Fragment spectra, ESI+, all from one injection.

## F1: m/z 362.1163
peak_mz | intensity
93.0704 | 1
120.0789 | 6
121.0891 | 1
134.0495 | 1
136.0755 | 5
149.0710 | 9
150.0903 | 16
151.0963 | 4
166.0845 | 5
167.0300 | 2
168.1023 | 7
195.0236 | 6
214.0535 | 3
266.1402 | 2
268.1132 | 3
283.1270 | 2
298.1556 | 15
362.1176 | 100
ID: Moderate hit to Omeprazole sulfone, COc1ccc2[nH]c(S(=O)(=O)Cc3ncc(C)c(OC)c3C)nc2c1; C17H19N3O4S as [M+H]+. The formula is firmer than the structure. Retention time: 28 s.
Annotated peaks: 93.0704 = C7H9+ | 136.0755 = C8H10NO+ | 149.0710 = C8H9N2O+ | 150.0903 = C9H12NO+ | 168.1023 = C9H14NO2+ | 214.0535 = C9H12NO3S+ | 298.1556 = C17H20N3O2+ | 362.1176 = C17H20N3O4S+ (precursor)

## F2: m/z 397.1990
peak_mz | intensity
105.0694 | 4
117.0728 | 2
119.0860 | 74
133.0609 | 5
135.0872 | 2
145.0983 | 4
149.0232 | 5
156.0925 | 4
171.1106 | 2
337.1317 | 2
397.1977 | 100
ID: Ion formula C24H29O5+; adduct and structure open. Estimated probability 0.96. Retention time: 38 s.
Annotated peaks: 105.0694 = C8H9+ | 119.0860 = C9H11+ | 149.0232 = C8H5O3+ | 397.1977 = C24H29O5+ (precursor)
Ranked candidates for C24H30O6 [M+H-H2O]+: Dimethyldibenzylidene sorbitol, Cc1ccc(C2OC3COC(c4ccc(C)c(C)c4)OC3C(C(O)CO)O2)cc1C (21%) | Cc1ccc(C)c(C2OC3COC(c4cc(C)ccc4C)OC3C(C(O)CO)O2)c1 (7%) | something else (72%)

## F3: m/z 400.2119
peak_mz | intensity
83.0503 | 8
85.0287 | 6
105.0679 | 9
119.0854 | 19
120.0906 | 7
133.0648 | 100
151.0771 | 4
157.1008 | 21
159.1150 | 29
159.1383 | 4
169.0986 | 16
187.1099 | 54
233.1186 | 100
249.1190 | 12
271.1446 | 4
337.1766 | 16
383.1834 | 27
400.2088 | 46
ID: C23H30NO5+; most likely C23H26O5 as [M+NH4]+. No structure assigned. Estimated probability 0.92. Retention time: 69 s.
Annotated peaks: 83.0503 = C5H7O+ | 85.0287 = C4H5O2+ | 119.0854 = C9H11+ | 133.0648 = C9H9O+ | 157.1008 = C12H13+ | 159.1383 = C9H19O2+ | 233.1186 = C14H17O3+ | 383.1834 = C23H27O5+ | 400.2088 = C23H30NO5+ (precursor)

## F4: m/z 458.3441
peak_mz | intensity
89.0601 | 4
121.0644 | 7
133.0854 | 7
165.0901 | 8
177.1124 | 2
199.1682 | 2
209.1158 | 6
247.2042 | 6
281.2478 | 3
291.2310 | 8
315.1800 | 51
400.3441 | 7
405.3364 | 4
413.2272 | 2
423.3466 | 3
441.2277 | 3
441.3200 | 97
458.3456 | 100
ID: C25H48NO6+; most likely C25H44O6 as [M+NH4]+. No structure assigned. Class: Benzene and substituted derivatives. Estimated probability 0.98. Retention time: 97 s.
Annotated peaks: 121.0644 = C8H9O+ | 165.0901 = C10H13O2+ | 209.1158 = C12H17O3+ | 247.2042 = C17H27O+ | 315.1800 = C16H27O6+ | 400.3441 = C23H46NO4+ | 441.3200 = C25H45O6+ | 458.3456 = C25H48NO6+ (precursor)
Ranked candidates for C25H44O6 [M+NH4]+: CCCCCCC(C)(C)c1ccc(OCCOCCOCCOCCOCCO)cc1 (50%) | CCCCCCCCCc1ccc(OCCOCCOCCOCCOCCO)cc1 (6%) | CCC(C)CCC(CC)c1ccc(OCCOCCOCCOCCOCCO)cc1 (4%) | CCCCCC(C)(CC)c1ccc(OCCOCCOCCOCCOCCO)cc1 (4%) | something else (36%)

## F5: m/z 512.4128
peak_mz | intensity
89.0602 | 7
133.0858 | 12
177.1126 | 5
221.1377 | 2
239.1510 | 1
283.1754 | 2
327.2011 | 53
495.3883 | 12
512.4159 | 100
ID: C26H58NO8+; most likely C26H54O8 as [M+NH4]+. No structure assigned. Class: Organooxygen compounds. Estimated probability 0.97. Retention time: 101 s.
Annotated peaks: 89.0602 = C4H9O2+ | 133.0858 = C6H13O3+ | 177.1126 = C8H17O4+ | 283.1754 = C12H27O7+ | 327.2011 = C14H31O8+ | 495.3883 = C26H55O8+ | 512.4159 = C26H58NO8+ (precursor)
Ranked candidates for C26H54O8 [M+NH4]+: Dodecylheptaglycol, CCCCCCCCCCCCOCCOCCOCCOCCOCCOCCOCCO (18%) | CCCCCCCCCCC(C)OCCOCCOCCOCCOCCOCCOCCO (in silico) (7%) | CCCCCCCC(CCCC)OCCOCCOCCOCCOCCOCCOCCO (6%) | something else (69%)

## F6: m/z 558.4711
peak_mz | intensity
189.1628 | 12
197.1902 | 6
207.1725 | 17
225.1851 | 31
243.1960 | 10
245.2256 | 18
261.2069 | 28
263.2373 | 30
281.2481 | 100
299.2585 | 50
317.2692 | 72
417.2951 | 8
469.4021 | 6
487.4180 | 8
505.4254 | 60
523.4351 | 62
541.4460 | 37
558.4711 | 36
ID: Ion formula probably C32H64NO6+. Estimated probability 0.89. Retention time: 120 s.
Annotated peaks: 189.1628 = C14H21+ | 197.1902 = C13H25O+ | 225.1851 = C14H25O2+ | 243.1960 = C14H27O3+ | 245.2256 = C18H29+ | 261.2069 = C14H29O4+ | 263.2373 = C18H31O+ | 281.2481 = C18H33O2+ | 299.2585 = C18H35O3+ | 317.2692 = C18H37O4+ | 469.4021 = C32H53O2+ | 487.4180 = C32H55O3+ | 505.4254 = C32H57O4+ | 523.4351 = C32H59O5+ | 541.4460 = C32H61O6+ | 558.4711 = C32H64NO6+ (precursor)

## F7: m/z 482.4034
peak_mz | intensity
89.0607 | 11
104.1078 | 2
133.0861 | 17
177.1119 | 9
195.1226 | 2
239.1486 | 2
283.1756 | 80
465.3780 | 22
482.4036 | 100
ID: C25H56NO7+; most likely C25H52O7 as [M+NH4]+. No structure assigned. Class: Organooxygen compounds. Estimated probability 0.94. Retention time: 126 s.
Annotated peaks: 283.1756 = C12H27O7+ | 465.3780 = C25H53O7+ | 482.4036 = C25H56NO7+ (precursor)
Ranked candidates for C25H52O7 [M+NH4]+: CCCCCCCCCCCCCOCCOCCOCCOCCOCCOCCO (22%) | CCCCCCCCCCCC(C)OCCOCCOCCOCCOCCOCCO (in silico) (10%) | something else (68%)

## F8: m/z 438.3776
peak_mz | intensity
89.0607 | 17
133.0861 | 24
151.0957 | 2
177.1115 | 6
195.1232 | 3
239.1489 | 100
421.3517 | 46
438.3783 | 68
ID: C23H52NO6+; most likely C23H48O6 as [M+NH4]+. No structure assigned. Class: Organooxygen compounds. Estimated probability 0.98. Retention time: 134 s.
Annotated peaks: 239.1489 = C10H23O6+ | 421.3517 = C23H49O6+ | 438.3783 = C23H52NO6+ (precursor)
Ranked candidates for C23H48O6 [M+NH4]+: 2-[2-[2-[2-(2-tridecoxyethoxy)ethoxy]ethoxy]ethoxy]ethanol, CCCCCCCCCCCCCOCCOCCOCCOCCOCCO (20%) | CCCCCCCCCCCC(C)OCCOCCOCCOCCOCCO (in silico) (8%) | CC(C)CC(C)CCCC(C)CCOCCOCCOCCOCCOCCO (3%) | something else (69%)

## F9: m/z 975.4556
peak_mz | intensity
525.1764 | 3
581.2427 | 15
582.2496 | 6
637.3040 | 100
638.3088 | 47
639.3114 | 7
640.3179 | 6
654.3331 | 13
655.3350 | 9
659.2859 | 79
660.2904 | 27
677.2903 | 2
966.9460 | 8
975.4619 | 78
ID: No confident match or formula. Retention time: 165 s.

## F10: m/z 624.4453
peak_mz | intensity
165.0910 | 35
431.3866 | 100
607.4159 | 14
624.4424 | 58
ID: C35H62NO8+; most likely C35H58O8 as [M+NH4]+. No structure assigned. Class: Prenol lipids. Estimated probability 1.00. Retention time: 189 s.
Annotated peaks: 165.0910 = C10H13O2+ | 431.3866 = C29H51O2+ | 607.4159 = C35H59O8+ | 624.4424 = C35H62NO8+ (precursor)
Ranked candidates for C35H58O8 [M+NH4]+: Cc1c(C)c2c(c(C)c1OC1OC(C(=O)O)C(O)C(O)C1O)CCC(C)(CCCC(C)CCCC(C)CCCC(C)C)O2 (in silico) (23%) | something else (77%)

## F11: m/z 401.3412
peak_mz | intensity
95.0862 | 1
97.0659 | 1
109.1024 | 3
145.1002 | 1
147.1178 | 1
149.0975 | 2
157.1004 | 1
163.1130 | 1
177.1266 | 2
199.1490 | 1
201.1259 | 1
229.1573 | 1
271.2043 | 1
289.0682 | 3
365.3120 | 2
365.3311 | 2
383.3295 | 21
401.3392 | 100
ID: C27H45O2+; most likely C27H44O2 as [M+H]+. No structure assigned. Class: Steroids and steroid derivatives. Estimated probability 0.92. Retention time: 231 s.
Annotated peaks: 95.0862 = C7H11+ | 97.0659 = C6H9O+ | 109.1024 = C8H13+ | 145.1002 = C11H13+ | 147.1178 = C11H15+ | 157.1004 = C12H13+ | 177.1266 = C12H17O+ | 199.1490 = C15H19+ | 201.1259 = C14H17O+ | 229.1573 = C16H21O+ | 271.2043 = C19H27O+ | 383.3295 = C27H43O+ | 401.3392 = C27H45O2+ (precursor)
Ranked candidates for C27H44O2 [M+H]+: 7alpha-Hydroxy-4-cholesten-3-one, CC(C)CCCC(C)C1CCC2C3C(O)C=C4CC(=O)CCC4(C)C3CCC12C (26%) | 7-Dehydrocholesterol 5,6-oxide, CC(C)CCCC(C)C1CCC2C3=CC4OC45CC(O)CCC5(C)C3CCC21C (8%) | CC(C)CCCC(C)C1CCC2C3C(O)CC4=CCC(=O)CC4(C)C3CCC12C (6%) | CC(C)CCCC(C)C1CCC2C3C(=O)C=C4CCCC(O)C4(C)C3CCC12C (4%) | CC(C)CCCC(C)C1CCC2C3CC=C4C=C(O)CC(O)C4(C)C3CCC12C (4%) | something else (52%)

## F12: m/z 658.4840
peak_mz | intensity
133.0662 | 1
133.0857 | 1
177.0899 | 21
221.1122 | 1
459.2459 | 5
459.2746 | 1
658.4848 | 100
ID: No confident match or formula. Retention time: 232 s.

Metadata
Sample origin: Homo sapiens
Run details: clinical group: no significant arthralgia, stayed on therapy; material: serum; method: positive mode; time: baseline; treatment: before aromatase inhibitor therapy
Title: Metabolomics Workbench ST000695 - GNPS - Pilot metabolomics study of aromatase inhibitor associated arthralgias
